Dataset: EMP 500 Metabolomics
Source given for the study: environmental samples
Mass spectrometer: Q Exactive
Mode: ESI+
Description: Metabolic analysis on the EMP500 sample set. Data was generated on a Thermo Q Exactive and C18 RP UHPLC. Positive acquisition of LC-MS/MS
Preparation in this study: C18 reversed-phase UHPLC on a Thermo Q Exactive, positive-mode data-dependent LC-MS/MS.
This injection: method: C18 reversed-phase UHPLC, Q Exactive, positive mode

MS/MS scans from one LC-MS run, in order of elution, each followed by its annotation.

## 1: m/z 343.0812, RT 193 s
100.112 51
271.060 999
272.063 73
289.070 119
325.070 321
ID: Ion formula C18H15O7+; adduct and structure open. (p = 0.99).
Peak formulas, by exact mass: 271.060 = C15H11O5+ loss of C3H4O2; 289.070 = C15H13O6+ loss of C3H2O; 325.070 = C18H13O6+ loss of H2O

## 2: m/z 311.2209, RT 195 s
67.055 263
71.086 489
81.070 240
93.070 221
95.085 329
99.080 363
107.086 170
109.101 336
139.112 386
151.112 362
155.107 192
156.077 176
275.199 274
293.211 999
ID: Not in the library, but it fragments like FA 18:3;O offset by +15.9949 = +O. Likely C18H30O4, observed as [M+H]+. Treat the relationship as a lead only.
Peak formulas, by exact mass: 67.055 = C5H7+; 71.086 = C5H11+; 81.070 = C6H9+; 93.070 = C7H9+; 95.085 = C7H11+; 99.080 = C6H11O+; 107.086 = C8H11+; 109.101 = C8H13+; 139.112 = C9H15O+; 151.112 = C10H15O+; 275.199 = C18H27O2+ loss of 2 H2O; 293.211 = C18H29O3+ loss of H2O

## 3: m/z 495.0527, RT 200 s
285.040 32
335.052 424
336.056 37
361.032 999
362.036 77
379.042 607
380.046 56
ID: Fumarprotocetraric Acid, Cc1cc(O)c(C=O)c2c1C(=O)Oc1c(COC(=O)C=CC(=O)O)c(O)c(C(=O)O)c(C)c1O2; C22H16O12, [M+Na]+. No standard was run. Class: Depsides and depsidones. (p = 0.93).
Possible structures for C22H16O12 [M+Na]+ (probability): Fumarprotocetraric Acid, Cc1cc(O)c(C=O)c2c1C(=O)Oc1c(COC(=O)C=CC(=O)O)c(O)c(C(=O)O)c(C)c1O2, p=0.93; Cc1cc(O)c(C=O)c2c1C(=O)Oc1c(CC(=O)OC=CC(=O)O)c(O)c(C(=O)O)c(C)c1O2, p=0.05; not listed, p=0.02
Peak formulas, by exact mass: 335.052 = C17H12NaO6+; 361.032 = C18H10NaO7+; 379.042 = C18H12NaO8+

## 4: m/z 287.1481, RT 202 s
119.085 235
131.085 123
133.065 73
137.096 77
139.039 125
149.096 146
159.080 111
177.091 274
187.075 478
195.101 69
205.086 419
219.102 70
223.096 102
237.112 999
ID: Ion C14H23O6+, likely [M+H]+ of C14H22O6; structure open. (p = 0.98).
Peak formulas, by exact mass: 119.085 = C9H11+; 131.085 = C10H11+; 133.065 = C9H9O+; 137.096 = C9H13O+; 139.039 = C7H7O3+; 149.096 = C10H13O+; 159.080 = C11H11O+; 177.091 = C11H13O2+; 187.075 = C12H11O2+; 195.101 = C11H15O3+ loss of C3H8O3; 205.086 = C12H13O3+ loss of C2H10O3; 219.102 = C13H15O3+ loss of CH8O3; 223.096 = C12H15O4+ loss of C2H8O2; 237.112 = C13H17O4+ loss of CH6O2

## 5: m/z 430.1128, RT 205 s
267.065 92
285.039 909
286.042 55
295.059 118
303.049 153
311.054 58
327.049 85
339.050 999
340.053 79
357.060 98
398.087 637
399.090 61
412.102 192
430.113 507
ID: Ion formula C21H20NO9+; adduct and structure open. Class: Depsides and depsidones. (p = 0.98).
Peak formulas, by exact mass: 267.065 = C16H11O4+; 285.039 = C15H9O6+; 295.059 = C17H11O5+; 303.049 = C15H11O7+; 311.054 = C17H11O6+; 327.049 = C17H11O7+; 339.050 = C18H11O7+ loss of C3H9NO2; 357.060 = C18H13O8+ loss of C3H7NO; 398.087 = C20H16NO8+ loss of CH4O; 412.102 = C21H18NO8+ loss of H2O; 430.113 = precursor

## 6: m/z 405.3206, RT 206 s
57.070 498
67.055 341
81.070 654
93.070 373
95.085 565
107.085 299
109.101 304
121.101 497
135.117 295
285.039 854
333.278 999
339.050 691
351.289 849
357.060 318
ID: Ion C22H45O6+, likely [M+H]+ of C22H44O6; structure open. Class: Fatty Acyls. (p = 0.95).
Possible structures for C22H44O6 [M+H]+ (probability): CCCCCCCC(O)C(O)CCC(O)C(O)CCCCCCCCC(=O)O (in silico), p=0.07; 3,5,10,14,15-pentahydroxy-12,16-dimethylicosan-2-one, CCCCC(C)C(O)C(O)CC(C)CC(O)CCCCC(O)CC(O)C(C)=O, p=0.07; 9,10,12,13-tetrahydroxydocosanoic acid, CCCCCCCCCC(O)C(O)CC(O)C(O)CCCCCCCC(=O)O, p=0.07; not listed, p=0.79
Peak formulas, by exact mass: 57.070 = C4H9+; 67.055 = C5H7+; 81.070 = C6H9+; 93.070 = C7H9+; 95.085 = C7H11+; 107.085 = C8H11+; 109.101 = C8H13+; 121.101 = C9H13+; 135.117 = C10H15+; 333.278 = C22H37O2+ loss of H8O4; 351.289 = C22H39O3+ loss of 3 H2O

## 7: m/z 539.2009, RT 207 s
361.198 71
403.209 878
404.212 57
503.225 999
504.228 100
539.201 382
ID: Ion C25H37ClNaO9+, likely [M+Na]+ of C25H37ClO9; structure open. (p = 0.94).
Peak formulas, by exact mass: 361.198 = C19H30NaO5+; 503.225 = C25H36NaO9+ loss of HCl; 539.201 = precursor

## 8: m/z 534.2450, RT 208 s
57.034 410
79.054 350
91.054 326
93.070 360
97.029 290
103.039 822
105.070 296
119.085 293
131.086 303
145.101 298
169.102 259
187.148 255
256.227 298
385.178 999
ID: Ion formula C25H41ClNO9+; adduct and structure open. This ion alone may not settle the call. (p = 0.92).
Peak formulas, by exact mass: 57.034 = C3H5O+; 79.054 = C6H7+; 91.054 = C7H7+; 93.070 = C7H9+; 97.029 = C5H5O2+; 103.039 = C4H7O3+; 105.070 = C8H9+; 119.085 = C9H11+; 131.086 = C10H11+; 145.101 = C11H13+; 169.102 = C13H13+; 187.148 = C14H19+; 256.227 = C15H30NO2+; 385.178 = C20H30ClO5+

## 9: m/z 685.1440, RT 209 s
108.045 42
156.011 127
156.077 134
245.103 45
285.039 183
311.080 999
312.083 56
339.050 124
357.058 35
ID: No annotation.

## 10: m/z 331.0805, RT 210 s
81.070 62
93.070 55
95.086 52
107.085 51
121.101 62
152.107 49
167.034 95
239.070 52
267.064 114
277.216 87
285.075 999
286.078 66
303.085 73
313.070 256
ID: Ion formula C17H15O7+; adduct and structure open. (p = 1.00).
Peak formulas, by exact mass: 81.070 = C6H9+; 93.070 = C7H9+; 167.034 = C8H7O4+; 239.070 = C15H11O3+ loss of C2H4O4; 267.064 = C16H11O4+ loss of CH2O2 + H2O; 285.075 = C16H13O5+ loss of CH2O2; 303.085 = C16H15O6+ loss of CO; 313.070 = C17H13O6+ loss of H2O

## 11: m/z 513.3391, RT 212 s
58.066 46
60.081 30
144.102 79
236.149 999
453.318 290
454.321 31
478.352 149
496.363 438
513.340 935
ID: Unknown.

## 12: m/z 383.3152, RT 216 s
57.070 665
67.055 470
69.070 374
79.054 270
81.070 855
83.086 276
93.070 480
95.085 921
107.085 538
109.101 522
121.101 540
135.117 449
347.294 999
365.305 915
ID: Level 3: related to FA 18:1;O2, with +C5H8 (+68.0626 Da). That gives C23H42O4 ([M+H]+). Treat the relationship as a lead only.
Peak formulas, by exact mass: 57.070 = C4H9+; 67.055 = C5H7+; 69.070 = C5H9+; 79.054 = C6H7+; 81.070 = C6H9+; 83.086 = C6H11+; 93.070 = C7H9+; 95.085 = C7H11+; 107.085 = C8H11+; 109.101 = C8H13+; 121.101 = C9H13+; 135.117 = C10H15+; 347.294 = C23H39O2+ loss of 2 H2O

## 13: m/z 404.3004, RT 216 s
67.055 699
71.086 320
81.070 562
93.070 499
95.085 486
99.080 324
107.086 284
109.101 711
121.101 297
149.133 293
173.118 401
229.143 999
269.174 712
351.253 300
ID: Ion C21H42NO6+, likely [M+NH4]+ of C21H38O6; structure open. (p = 0.97).
Peak formulas, by exact mass: 67.055 = C5H7+; 71.086 = C5H11+; 81.070 = C6H9+; 93.070 = C7H9+; 95.085 = C7H11+; 99.080 = C6H11O+; 107.086 = C8H11+; 109.101 = C8H13+; 121.101 = C9H13+; 149.133 = C11H17+; 173.118 = C9H17O3+; 229.143 = C12H21O4+; 351.253 = C21H35O4+ loss of 2 H2O + NH3

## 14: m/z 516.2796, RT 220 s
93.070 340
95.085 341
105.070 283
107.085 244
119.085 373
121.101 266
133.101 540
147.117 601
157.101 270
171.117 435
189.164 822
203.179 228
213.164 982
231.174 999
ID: Ion C25H42NO10+, likely [M+NH4]+ of C25H38O10; structure open. (p = 0.99).
Peak formulas, by exact mass: 93.070 = C7H9+; 95.085 = C7H11+; 105.070 = C8H9+; 107.085 = C8H11+; 119.085 = C9H11+; 121.101 = C9H13+; 133.101 = C10H13+; 147.117 = C11H15+; 157.101 = C12H13+; 171.117 = C13H15+; 189.164 = C14H21+; 203.179 = C15H23+; 213.164 = C16H21+; 231.174 = C16H23O+

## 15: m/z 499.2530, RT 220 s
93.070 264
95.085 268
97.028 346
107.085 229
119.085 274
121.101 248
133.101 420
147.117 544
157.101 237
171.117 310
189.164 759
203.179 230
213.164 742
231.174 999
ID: Ion formula C25H39O10+; adduct and structure open. (p = 0.94).
Peak formulas, by exact mass: 93.070 = C7H9+; 95.085 = C7H11+; 97.028 = C5H5O2+; 107.085 = C8H11+; 119.085 = C9H11+; 121.101 = C9H13+; 133.101 = C10H13+; 147.117 = C11H15+; 157.101 = C12H13+; 171.117 = C13H15+; 189.164 = C14H21+; 203.179 = C15H23+; 213.164 = C16H21+; 231.174 = C16H23O+

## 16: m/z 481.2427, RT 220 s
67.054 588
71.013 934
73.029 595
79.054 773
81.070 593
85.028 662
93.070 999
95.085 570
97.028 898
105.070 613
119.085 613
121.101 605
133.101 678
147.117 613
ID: Ion formula C25H37O9+; adduct and structure open. This ion alone may not settle the call. (p = 0.91).
Peak formulas, by exact mass: 67.054 = C5H7+; 71.013 = C3H3O2+; 73.029 = C3H5O2+; 79.054 = C6H7+; 81.070 = C6H9+; 85.028 = C4H5O2+; 93.070 = C7H9+; 95.085 = C7H11+; 97.028 = C5H5O2+; 105.070 = C8H9+; 119.085 = C9H11+; 121.101 = C9H13+; 133.101 = C10H13+; 147.117 = C11H15+

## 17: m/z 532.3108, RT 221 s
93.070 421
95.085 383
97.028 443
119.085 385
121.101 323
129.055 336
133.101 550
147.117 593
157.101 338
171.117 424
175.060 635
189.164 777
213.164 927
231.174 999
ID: Ion C26H46NO10+, likely [M+NH4]+ of C26H42O10; structure open. (p = 0.97).
Peak formulas, by exact mass: 93.070 = C7H9+; 95.085 = C7H11+; 97.028 = C5H5O2+; 119.085 = C9H11+; 121.101 = C9H13+; 129.055 = C6H9O3+; 133.101 = C10H13+; 147.117 = C11H15+; 157.101 = C12H13+; 171.117 = C13H15+; 175.060 = C7H11O5+; 189.164 = C14H21+; 213.164 = C16H21+; 231.174 = C16H23O+

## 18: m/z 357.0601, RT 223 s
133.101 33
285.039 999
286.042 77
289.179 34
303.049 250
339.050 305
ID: Ion formula C18H13O8+; adduct and structure open. (p = 1.00).
Peak formulas, by exact mass: 285.039 = C15H9O6+ loss of C3H4O2; 303.049 = C15H11O7+ loss of C3H2O; 339.050 = C18H11O7+ loss of H2O

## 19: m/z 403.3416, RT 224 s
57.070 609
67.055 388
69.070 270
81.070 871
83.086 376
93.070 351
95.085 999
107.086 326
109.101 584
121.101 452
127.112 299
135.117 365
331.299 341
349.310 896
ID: Ion C23H47O5+, likely [M+H]+ of C23H46O5; structure open. Class: Fatty Acyls. (p = 0.96).
Peak formulas, by exact mass: 57.070 = C4H9+; 67.055 = C5H7+; 69.070 = C5H9+; 81.070 = C6H9+; 83.086 = C6H11+; 93.070 = C7H9+; 95.085 = C7H11+; 107.086 = C8H11+; 109.101 = C8H13+; 121.101 = C9H13+; 127.112 = C8H15O+; 135.117 = C10H15+; 331.299 = C23H39O+ loss of H8O4; 349.310 = C23H41O2+ loss of 3 H2O

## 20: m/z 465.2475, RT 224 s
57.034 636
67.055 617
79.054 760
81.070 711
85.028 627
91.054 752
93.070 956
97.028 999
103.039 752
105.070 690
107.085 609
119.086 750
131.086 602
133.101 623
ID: Ion C25H37O8+, likely [M+H]+ of C25H36O8; structure open. (p = 0.74).
Peak formulas, by exact mass: 57.034 = C3H5O+; 67.055 = C5H7+; 79.054 = C6H7+; 81.070 = C6H9+; 85.028 = C4H5O2+; 91.054 = C7H7+; 93.070 = C7H9+; 97.028 = C5H5O2+; 103.039 = C4H7O3+; 105.070 = C8H9+; 107.085 = C8H11+; 119.086 = C9H11+; 131.086 = C10H11+; 133.101 = C10H13+

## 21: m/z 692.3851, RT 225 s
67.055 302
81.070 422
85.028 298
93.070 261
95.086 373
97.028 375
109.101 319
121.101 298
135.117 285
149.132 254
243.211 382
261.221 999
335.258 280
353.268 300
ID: Ion C33H58NO14+, likely [M+NH4]+ of C33H54O14; structure open. (p = 0.95).
Peak formulas, by exact mass: 67.055 = C5H7+; 81.070 = C6H9+; 85.028 = C4H5O2+; 93.070 = C7H9+; 95.086 = C7H11+; 97.028 = C5H5O2+; 109.101 = C8H13+; 121.101 = C9H13+; 135.117 = C10H15+; 149.132 = C11H17+; 243.211 = C18H27+; 261.221 = C18H29O+; 335.258 = C21H35O3+; 353.268 = C21H37O4+

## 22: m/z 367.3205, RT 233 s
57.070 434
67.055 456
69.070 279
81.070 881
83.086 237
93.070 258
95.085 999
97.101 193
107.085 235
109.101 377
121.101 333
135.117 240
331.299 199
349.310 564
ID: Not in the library, but it fragments like FA 20:2 offset by +58.0419 = +C3H6O. Formula C23H42O3, [M+H]+. The formula is firmer than the structure.
Peak formulas, by exact mass: 67.055 = C5H7+; 81.070 = C6H9+; 83.086 = C6H11+; 93.070 = C7H9+; 95.085 = C7H11+; 97.101 = C7H13+; 107.085 = C8H11+; 109.101 = C8H13+; 121.101 = C9H13+; 135.117 = C10H15+; 331.299 = C23H39O+ loss of 2 H2O; 349.310 = C23H41O2+ loss of H2O

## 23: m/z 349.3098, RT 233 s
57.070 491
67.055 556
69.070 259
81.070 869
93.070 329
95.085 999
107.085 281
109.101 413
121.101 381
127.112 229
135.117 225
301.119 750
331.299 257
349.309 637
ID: Ion formula C23H41O2+; adduct and structure open. (p = 1.00) Possibly an in-source product of 22.
Peak formulas, by exact mass: 57.070 = C4H9+; 67.055 = C5H7+; 69.070 = C5H9+; 81.070 = C6H9+; 93.070 = C7H9+; 95.085 = C7H11+; 107.085 = C8H11+; 109.101 = C8H13+; 121.101 = C9H13+; 127.112 = C8H15O+; 135.117 = C10H15+; 331.299 = C23H39O+ loss of H2O; 349.309 = precursor

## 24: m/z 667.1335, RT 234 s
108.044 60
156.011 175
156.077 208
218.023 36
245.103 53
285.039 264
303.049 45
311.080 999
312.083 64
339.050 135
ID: Not annotated.

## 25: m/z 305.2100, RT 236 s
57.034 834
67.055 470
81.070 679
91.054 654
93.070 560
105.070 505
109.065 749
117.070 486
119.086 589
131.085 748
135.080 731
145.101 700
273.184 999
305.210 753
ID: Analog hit: FA 18:3;O2 | [M+H-H2O]+ | delta +12.0000 | +C. That gives C19H29O3+. The formula is firmer than the structure.
Peak formulas, by exact mass: 57.034 = C3H5O+; 67.055 = C5H7+; 81.070 = C6H9+; 91.054 = C7H7+; 93.070 = C7H9+; 105.070 = C8H9+; 109.065 = C7H9O+; 117.070 = C9H9+; 119.086 = C9H11+; 131.085 = C10H11+; 135.080 = C9H11O+; 145.101 = C11H13+; 305.210 = precursor

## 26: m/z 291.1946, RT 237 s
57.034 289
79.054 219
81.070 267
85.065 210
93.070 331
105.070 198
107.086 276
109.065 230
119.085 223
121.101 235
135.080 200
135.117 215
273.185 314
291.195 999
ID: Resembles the [M+H-H2O]+ spectrum of FA 18:4;O (m/z 275.2006); the precursor differs by +O. Ion formula C18H27O3+. Suggests an extra oxygen (hydroxylated or oxidized form). The scaffold is a hypothesis.
Peak formulas, by exact mass: 57.034 = C3H5O+; 79.054 = C6H7+; 81.070 = C6H9+; 85.065 = C5H9O+; 93.070 = C7H9+; 105.070 = C8H9+; 107.086 = C8H11+; 109.065 = C7H9O+; 119.085 = C9H11+; 121.101 = C9H13+; 135.080 = C9H11O+; 135.117 = C10H15+; 273.185 = C18H25O2+ loss of H2O; 291.195 = precursor

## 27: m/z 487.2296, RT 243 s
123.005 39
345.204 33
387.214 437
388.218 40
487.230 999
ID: Ion C25H36NaO8+, likely [M+Na]+ of C25H36O8; structure open. (p = 0.98).
Peak formulas, by exact mass: 123.005 = C4H4NaO3+; 345.204 = C19H30NaO4+; 487.230 = precursor

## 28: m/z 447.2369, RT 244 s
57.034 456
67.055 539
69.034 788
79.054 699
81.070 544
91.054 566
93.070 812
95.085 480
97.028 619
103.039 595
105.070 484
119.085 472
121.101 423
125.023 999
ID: Ion formula C25H35O7+; adduct and structure open. (p = 1.00).
Peak formulas, by exact mass: 57.034 = C3H5O+; 67.055 = C5H7+; 69.034 = C4H5O+; 79.054 = C6H7+; 81.070 = C6H9+; 91.054 = C7H7+; 93.070 = C7H9+; 95.085 = C7H11+; 97.028 = C5H5O2+; 103.039 = C4H7O3+; 105.070 = C8H9+; 119.085 = C9H11+; 121.101 = C9H13+; 125.023 = C6H5O3+

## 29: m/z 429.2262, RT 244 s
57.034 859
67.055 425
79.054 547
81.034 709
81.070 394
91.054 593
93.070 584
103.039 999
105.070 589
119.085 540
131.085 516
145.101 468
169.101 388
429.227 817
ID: Ion formula C25H33O6+; adduct and structure open. (p = 0.98).
Peak formulas, by exact mass: 57.034 = C3H5O+; 67.055 = C5H7+; 79.054 = C6H7+; 81.034 = C5H5O+; 81.070 = C6H9+; 91.054 = C7H7+; 93.070 = C7H9+; 103.039 = C4H7O3+; 105.070 = C8H9+; 119.085 = C9H11+; 131.085 = C10H11+; 145.101 = C11H13+; 169.101 = C13H13+; 429.227 = precursor

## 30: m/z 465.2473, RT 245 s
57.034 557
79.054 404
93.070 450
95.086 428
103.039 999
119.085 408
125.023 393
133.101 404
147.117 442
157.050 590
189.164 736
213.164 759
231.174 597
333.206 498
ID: Ion formula C25H37O8+; adduct and structure open. (p = 1.00).
Peak formulas, by exact mass: 57.034 = C3H5O+; 79.054 = C6H7+; 93.070 = C7H9+; 95.086 = C7H11+; 103.039 = C4H7O3+; 119.085 = C9H11+; 125.023 = C6H5O3+; 133.101 = C10H13+; 147.117 = C11H15+; 157.050 = C7H9O4+; 189.164 = C14H21+; 213.164 = C16H21+; 231.174 = C16H23O+; 333.206 = C20H29O4+

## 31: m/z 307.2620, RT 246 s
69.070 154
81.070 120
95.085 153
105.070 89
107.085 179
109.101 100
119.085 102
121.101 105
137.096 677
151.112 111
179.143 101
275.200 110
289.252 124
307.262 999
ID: Ion formula C20H35O2+; adduct and structure open. (p = 1.00).
Peak formulas, by exact mass: 69.070 = C5H9+; 81.070 = C6H9+; 95.085 = C7H11+; 105.070 = C8H9+; 107.085 = C8H11+; 109.101 = C8H13+; 119.085 = C9H11+; 121.101 = C9H13+; 137.096 = C9H13O+; 151.112 = C10H15O+; 179.143 = C12H19O+; 289.252 = C20H33O+ loss of H2O; 307.262 = precursor

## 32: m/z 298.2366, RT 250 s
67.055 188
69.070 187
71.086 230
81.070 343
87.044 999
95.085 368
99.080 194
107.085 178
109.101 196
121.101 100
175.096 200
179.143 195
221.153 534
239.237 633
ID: Ion formula C17H32NO3+; adduct and structure open. (p = 0.99).
Peak formulas, by exact mass: 67.055 = C5H7+; 69.070 = C5H9+; 71.086 = C5H11+; 81.070 = C6H9+; 87.044 = C4H7O2+; 95.085 = C7H11+; 99.080 = C6H11O+; 107.085 = C8H11+; 109.101 = C8H13+; 121.101 = C9H13+; 179.143 = C12H19O+; 221.153 = C14H21O2+ loss of C3H11NO; 239.237 = C16H31O+ loss of CHNO2

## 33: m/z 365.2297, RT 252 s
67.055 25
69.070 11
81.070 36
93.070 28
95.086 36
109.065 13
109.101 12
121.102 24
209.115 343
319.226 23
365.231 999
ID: Ion C19H34NaO5+, likely [M+Na]+ of C19H34O5; structure open. Class: Fatty Acyls. (p = 0.97).
Peak formulas, by exact mass: 67.055 = C5H7+; 81.070 = C6H9+; 93.070 = C7H9+; 95.086 = C7H11+; 121.102 = C9H13+; 209.115 = C10H18NaO3+; 319.226 = C18H32NaO3+ loss of CH2O2; 365.231 = precursor
